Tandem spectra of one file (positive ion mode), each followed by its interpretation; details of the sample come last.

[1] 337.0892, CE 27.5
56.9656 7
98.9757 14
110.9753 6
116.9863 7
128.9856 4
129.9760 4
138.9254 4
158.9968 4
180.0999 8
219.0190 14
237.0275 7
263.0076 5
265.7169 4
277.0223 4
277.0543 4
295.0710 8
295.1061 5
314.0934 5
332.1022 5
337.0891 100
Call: Unassigned.

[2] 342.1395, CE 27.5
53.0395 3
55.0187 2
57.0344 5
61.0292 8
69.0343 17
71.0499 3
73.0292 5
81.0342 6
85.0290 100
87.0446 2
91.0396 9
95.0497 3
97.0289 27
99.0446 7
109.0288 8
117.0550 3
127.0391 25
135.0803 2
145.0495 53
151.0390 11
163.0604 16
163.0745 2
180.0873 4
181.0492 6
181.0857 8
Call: C12H24NO10+; most likely C12H20O10 as [M+NH4]+. No structure assigned.
Candidates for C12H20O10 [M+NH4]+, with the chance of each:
0.11 bis-fructose 2',1:2,1'-dianhydride, OCC1OC2(COC3(CO2)OC(CO)C(O)C3O)C(O)C1O
0.10 OCC1OC(O)C(O)C(O)C1OC1OC2COC(C2O)C1O
0.10 OCC1OC2OCC3(OCC(O)C(O)C3O)OC2C(O)C1O
0.10 OCC1OC2OC3C(OC(CO)C(O)C3O)OC2C(O)C1O
0.09 OCC1OC2OCC3(OC(CO)C(O)C3O)OC2C(O)C1O
0.50 none of these

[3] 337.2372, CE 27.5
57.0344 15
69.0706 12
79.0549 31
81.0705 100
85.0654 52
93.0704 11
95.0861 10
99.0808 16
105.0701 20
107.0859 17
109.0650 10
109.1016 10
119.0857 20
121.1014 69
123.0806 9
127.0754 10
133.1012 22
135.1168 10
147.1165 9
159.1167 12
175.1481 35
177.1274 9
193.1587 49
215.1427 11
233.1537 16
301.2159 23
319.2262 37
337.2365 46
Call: Ion formula C20H33O4+; adduct and structure open.

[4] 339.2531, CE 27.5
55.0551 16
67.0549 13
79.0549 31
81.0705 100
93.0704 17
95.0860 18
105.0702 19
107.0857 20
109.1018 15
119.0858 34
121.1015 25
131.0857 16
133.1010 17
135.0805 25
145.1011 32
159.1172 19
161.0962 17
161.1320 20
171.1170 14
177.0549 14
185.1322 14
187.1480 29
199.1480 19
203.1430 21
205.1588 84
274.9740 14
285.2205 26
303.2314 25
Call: Ion formula C20H35O4+; adduct and structure open.

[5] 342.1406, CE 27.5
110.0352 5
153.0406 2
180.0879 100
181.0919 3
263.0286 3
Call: Ion formula C13H20N5O6+; adduct and structure open. Class: Purine nucleosides.

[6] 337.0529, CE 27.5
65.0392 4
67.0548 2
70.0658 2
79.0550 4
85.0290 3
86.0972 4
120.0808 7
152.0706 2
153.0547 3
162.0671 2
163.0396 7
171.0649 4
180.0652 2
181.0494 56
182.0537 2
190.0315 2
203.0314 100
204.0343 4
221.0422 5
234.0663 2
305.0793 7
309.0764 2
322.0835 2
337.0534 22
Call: Unassigned.

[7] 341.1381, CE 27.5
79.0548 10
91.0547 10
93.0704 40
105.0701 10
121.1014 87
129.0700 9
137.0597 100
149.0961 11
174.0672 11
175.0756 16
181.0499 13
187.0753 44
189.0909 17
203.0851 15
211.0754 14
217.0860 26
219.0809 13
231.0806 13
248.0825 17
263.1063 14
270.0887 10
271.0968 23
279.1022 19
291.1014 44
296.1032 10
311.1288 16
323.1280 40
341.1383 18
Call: Ion formula C20H21O5+; adduct and structure open.

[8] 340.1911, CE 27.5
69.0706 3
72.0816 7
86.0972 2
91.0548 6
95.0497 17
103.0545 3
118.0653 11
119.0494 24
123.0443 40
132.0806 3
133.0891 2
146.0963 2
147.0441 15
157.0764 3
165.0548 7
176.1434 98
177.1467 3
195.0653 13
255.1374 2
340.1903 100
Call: Formula only (level 4): ion C21H26NO3+; adduct uncertain.

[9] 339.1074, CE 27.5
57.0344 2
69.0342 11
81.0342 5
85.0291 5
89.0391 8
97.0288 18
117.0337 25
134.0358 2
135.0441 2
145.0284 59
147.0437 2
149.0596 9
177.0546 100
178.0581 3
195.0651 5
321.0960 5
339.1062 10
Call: Ion formula C16H19O8+; adduct and structure open. Class: Cinnamic acids and derivatives.

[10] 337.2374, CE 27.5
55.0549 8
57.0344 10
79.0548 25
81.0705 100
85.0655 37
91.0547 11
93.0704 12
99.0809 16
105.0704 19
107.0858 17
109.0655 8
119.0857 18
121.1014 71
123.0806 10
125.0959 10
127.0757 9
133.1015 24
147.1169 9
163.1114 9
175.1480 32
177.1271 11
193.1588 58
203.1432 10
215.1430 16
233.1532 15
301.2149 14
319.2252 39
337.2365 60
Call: Ion formula C20H33O4+; adduct and structure open.

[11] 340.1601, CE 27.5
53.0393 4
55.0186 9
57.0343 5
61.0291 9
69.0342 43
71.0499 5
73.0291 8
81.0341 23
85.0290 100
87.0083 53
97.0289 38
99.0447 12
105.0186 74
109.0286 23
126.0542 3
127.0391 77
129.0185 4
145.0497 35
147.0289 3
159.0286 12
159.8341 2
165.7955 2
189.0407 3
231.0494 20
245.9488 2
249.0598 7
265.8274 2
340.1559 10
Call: C13H26NO9+; most likely C13H22O9 as [M+NH4]+. No structure assigned.
Candidates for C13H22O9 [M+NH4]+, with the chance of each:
0.11 CCCCOC1OC(COC(=O)CC(=O)O)C(O)C(O)C1O (in silico)
0.03 CC(C)COC1OC(COC(=O)CC(=O)O)C(O)C(O)C1O (in silico)
0.86 none of these

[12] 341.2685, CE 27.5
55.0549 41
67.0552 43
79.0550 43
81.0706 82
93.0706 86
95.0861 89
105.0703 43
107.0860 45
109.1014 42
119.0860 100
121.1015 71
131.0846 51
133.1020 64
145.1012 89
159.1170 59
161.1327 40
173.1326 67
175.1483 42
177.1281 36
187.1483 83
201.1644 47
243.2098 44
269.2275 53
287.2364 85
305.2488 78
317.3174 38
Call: C20H37O4+; most likely C20H36O4 as [M+H]+. No structure assigned.

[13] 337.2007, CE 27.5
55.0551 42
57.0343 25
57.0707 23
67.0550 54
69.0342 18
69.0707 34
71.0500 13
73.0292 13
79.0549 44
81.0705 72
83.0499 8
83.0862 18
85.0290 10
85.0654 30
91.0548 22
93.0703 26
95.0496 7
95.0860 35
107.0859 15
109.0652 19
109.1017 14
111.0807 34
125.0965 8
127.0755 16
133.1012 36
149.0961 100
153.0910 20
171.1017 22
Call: C19H29O5+; most likely C19H28O5 as [M+H]+. No structure assigned.

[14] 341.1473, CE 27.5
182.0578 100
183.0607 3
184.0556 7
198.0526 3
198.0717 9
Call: Unknown.

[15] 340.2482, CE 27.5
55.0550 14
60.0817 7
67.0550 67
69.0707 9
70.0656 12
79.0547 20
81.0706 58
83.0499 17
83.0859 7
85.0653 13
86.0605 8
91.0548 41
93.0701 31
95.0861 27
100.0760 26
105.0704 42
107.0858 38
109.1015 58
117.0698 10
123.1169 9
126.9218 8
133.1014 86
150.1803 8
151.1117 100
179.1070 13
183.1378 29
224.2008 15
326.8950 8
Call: Ion formula C19H34NO4+; adduct and structure open.

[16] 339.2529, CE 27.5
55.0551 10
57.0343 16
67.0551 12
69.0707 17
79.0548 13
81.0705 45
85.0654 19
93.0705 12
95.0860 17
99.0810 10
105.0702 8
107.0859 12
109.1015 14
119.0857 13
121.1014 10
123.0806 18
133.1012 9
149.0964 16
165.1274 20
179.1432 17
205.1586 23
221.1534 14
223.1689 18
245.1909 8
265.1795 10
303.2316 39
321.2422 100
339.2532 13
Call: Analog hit: FA 18:2;O3 | [M+H-H2O]+ | delta +28.0313 | +C2H4. Ion formula C20H35O4+. The scaffold is a hypothesis.

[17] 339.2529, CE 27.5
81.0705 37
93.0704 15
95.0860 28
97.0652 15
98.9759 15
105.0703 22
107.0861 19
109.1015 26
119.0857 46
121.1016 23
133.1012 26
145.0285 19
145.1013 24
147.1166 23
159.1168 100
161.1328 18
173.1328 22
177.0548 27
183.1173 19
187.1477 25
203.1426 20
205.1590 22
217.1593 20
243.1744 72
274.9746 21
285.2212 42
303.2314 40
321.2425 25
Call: C20H35O4+; most likely C20H34O4 as [M+H]+. No structure assigned.

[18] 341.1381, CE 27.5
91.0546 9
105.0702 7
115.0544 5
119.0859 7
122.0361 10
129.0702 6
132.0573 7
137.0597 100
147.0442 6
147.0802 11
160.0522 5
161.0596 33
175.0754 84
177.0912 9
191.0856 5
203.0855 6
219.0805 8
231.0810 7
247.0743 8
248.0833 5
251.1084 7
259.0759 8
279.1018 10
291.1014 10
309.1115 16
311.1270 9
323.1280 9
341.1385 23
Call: Ion formula C20H21O5+; adduct and structure open.

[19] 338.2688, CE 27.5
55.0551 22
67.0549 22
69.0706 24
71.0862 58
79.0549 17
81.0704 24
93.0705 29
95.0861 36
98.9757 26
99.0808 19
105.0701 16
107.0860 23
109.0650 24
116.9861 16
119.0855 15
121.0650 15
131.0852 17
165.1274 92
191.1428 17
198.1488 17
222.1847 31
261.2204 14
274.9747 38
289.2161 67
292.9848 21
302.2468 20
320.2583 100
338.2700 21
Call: C20H36NO3+; most likely C20H35NO3 as [M+H]+. No structure assigned.

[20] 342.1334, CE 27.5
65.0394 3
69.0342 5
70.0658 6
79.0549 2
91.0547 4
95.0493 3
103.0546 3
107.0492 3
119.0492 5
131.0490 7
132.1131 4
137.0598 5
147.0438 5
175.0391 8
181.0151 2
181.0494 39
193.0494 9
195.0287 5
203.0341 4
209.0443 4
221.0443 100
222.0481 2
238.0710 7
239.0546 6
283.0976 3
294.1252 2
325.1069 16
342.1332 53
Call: Ion formula C19H20NO5+; adduct and structure open.

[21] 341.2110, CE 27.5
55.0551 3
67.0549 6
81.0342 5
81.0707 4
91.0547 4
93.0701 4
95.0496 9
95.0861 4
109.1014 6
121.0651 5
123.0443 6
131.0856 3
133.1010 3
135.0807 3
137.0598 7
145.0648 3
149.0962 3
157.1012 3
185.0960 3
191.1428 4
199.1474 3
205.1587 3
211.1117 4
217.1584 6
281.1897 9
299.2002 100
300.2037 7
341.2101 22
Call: Ion formula C22H29O3+; adduct and structure open.

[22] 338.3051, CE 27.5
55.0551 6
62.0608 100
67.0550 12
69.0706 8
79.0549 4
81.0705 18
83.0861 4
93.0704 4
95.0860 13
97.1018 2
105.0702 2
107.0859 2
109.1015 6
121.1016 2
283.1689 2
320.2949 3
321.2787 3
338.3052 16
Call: NAE 19:2, C21H39NO2, [M+H]+; N-acylethanolamine by its class-specific fragments.

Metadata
Organism listed for the study: Leonurus japonicus
Acquired on: Q Exactive
Study: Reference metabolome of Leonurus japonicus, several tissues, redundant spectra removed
